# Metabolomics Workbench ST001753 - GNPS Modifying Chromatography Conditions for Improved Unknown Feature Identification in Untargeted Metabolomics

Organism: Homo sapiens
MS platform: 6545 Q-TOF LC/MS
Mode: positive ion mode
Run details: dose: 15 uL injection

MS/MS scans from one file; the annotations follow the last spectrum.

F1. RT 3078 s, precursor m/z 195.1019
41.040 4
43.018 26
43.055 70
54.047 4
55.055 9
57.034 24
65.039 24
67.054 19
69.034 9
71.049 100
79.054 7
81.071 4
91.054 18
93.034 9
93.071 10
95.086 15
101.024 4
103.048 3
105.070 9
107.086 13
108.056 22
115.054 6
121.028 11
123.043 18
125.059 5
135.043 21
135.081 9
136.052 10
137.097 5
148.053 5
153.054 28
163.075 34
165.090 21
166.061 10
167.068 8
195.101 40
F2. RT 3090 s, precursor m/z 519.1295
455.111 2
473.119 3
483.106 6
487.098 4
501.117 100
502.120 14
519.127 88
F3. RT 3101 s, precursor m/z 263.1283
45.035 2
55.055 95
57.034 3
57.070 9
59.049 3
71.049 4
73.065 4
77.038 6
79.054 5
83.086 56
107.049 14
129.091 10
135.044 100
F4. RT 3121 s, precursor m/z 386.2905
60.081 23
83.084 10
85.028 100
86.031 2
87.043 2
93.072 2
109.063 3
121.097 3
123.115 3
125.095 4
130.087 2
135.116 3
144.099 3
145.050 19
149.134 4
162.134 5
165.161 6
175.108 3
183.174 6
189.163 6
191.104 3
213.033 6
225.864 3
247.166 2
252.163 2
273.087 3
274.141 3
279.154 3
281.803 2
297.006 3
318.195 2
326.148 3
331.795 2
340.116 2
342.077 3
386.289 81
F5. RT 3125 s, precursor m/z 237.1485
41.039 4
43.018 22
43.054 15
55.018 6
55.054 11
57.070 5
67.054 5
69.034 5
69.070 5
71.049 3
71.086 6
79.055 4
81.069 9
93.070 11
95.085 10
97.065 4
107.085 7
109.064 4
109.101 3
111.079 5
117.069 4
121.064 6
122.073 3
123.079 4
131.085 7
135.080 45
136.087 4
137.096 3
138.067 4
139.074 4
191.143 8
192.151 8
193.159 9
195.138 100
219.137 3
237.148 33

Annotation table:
F1 (195.1019): Ion formula C11H15O3+; adduct and structure open.
F2 (519.1295): Level 4: C22H16FN10O5+.
F3 (263.1283): Ion formula C15H19O4+; adduct and structure open.
F4 (386.2905): Fragments: 183.174 C12H23O+, 145.050 C6H9O4+, 85.028 C4H5O2+, 60.081 C3H10N+. Fragments are those of a acylcarnitine. Mass fits CAR 14:1;O, C21H39NO5, as [M+H]+. The places of the oxygens and of any double bond are not determined.
F5 (237.1485): Ion formula C14H21O3+; adduct and structure open.
